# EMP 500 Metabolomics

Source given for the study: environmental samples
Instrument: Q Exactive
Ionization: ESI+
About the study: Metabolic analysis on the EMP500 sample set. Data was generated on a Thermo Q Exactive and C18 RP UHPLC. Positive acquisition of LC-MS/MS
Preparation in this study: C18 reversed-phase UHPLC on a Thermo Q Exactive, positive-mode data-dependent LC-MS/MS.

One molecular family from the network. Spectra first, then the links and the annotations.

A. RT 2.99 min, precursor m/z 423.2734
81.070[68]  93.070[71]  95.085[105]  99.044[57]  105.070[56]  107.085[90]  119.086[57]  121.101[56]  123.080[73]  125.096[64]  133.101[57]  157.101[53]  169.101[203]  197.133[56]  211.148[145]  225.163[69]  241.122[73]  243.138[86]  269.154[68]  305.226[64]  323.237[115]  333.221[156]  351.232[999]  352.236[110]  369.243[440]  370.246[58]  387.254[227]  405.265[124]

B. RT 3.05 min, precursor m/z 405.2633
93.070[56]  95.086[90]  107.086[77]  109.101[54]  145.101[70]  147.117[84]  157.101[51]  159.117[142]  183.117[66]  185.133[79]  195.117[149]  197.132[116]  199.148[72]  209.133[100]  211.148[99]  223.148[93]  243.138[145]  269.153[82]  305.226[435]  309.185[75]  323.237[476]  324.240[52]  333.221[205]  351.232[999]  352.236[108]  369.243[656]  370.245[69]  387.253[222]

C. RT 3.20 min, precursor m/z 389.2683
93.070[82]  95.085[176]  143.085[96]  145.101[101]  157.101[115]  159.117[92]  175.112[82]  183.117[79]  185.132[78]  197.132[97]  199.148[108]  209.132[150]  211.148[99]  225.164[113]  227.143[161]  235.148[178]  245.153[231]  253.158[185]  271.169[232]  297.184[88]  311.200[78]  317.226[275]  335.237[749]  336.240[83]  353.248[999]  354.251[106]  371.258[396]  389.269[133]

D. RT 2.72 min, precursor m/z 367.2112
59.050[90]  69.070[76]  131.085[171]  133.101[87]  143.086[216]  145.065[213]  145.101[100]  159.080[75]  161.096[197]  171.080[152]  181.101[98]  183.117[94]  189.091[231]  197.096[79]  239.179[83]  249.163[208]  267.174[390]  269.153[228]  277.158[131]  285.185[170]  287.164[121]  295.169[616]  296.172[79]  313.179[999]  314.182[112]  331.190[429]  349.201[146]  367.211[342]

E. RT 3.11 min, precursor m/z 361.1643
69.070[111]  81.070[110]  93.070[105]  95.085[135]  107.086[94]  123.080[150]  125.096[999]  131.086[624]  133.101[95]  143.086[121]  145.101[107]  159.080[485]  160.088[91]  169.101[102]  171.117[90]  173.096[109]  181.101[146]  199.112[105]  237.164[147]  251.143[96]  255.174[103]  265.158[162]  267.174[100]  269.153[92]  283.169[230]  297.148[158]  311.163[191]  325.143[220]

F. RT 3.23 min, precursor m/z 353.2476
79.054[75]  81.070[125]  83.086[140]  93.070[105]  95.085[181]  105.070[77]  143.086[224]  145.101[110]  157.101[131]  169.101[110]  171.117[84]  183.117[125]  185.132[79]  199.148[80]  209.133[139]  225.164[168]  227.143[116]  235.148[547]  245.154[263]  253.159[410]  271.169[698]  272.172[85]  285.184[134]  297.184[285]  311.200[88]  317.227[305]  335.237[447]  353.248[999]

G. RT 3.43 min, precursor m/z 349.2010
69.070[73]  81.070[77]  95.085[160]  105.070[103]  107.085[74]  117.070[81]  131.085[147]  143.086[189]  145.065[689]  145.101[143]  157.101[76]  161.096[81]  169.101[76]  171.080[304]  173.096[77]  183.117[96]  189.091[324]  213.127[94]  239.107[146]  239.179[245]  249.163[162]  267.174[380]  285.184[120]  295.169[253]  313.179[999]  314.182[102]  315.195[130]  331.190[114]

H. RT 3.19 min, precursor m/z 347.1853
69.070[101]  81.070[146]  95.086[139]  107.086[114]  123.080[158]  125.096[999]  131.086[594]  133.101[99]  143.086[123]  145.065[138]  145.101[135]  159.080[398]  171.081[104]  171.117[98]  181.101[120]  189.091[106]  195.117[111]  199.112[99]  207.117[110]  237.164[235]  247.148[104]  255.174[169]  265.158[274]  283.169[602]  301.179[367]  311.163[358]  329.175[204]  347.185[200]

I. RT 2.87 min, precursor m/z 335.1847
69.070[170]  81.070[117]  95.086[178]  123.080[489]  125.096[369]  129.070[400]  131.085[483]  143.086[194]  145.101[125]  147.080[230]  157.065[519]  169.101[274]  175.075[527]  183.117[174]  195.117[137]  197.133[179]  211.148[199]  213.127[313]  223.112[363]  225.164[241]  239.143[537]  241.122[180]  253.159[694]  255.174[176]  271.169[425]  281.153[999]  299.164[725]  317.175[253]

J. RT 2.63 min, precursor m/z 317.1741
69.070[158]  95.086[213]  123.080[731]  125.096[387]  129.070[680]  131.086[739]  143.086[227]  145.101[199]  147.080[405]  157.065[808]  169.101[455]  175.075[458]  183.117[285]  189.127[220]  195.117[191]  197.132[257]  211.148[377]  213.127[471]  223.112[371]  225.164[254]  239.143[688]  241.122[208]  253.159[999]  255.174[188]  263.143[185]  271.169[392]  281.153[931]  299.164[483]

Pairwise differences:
A vs B: delta m/z 18.010, +H2O
B vs C: delta m/z 15.995, +O
A vs D: delta m/z 56.062, +C4H8
C vs F: delta m/z 36.021, +H4O2
D vs G: delta m/z 18.010, +H2O
G vs I: delta m/z 14.016, +CH2
I vs J: delta m/z 18.011, +H2O
H vs I: delta m/z 12.001, +C
E vs H: delta m/z 13.979, +O -H2

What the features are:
B: [M+H]+ of 3a-7,12-diketo-cholanic-acid (C24H36O5); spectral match. CC(CCC(=O)O)C1CCC2C3C(=O)CC4CC(O)CCC4(C)C3CC(=O)C12C. Compound class: Lipids and lipid-like molecules > Steroids and steroid derivatives.
A: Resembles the [M+H]+ spectrum of 3a-7,12-diketo-cholanic-acid (CC(CCC(=O)O)C1CCC2C3C(=O)CC4CC(O)CCC4(C)C3CC(=O)C12C, m/z 405.2636); the precursor differs by +H2O. That gives C24H39O6+. The formula is firmer than the structure.
C: Ion formula C24H37O4+; adduct and structure open. Class: Steroids and steroid derivatives.
D: Ion formula C20H31O6+; adduct and structure open.
F: Ion formula C24H33O2+; adduct and structure open. Class: Steroids and steroid derivatives. May be an in-source fragment of C.
G: Ion formula C20H29O5+; adduct and structure open.
I: Ion formula C19H27O5+; adduct and structure open.
J: Ion formula C19H25O4+; adduct and structure open.
H: Ion formula C20H27O5+; adduct and structure open.
E: Peaks explained: 159.080 C11H11O+, 131.086 C10H11+, 125.096 C8H13O+. Ion formula C20H25O6+; adduct and structure open.
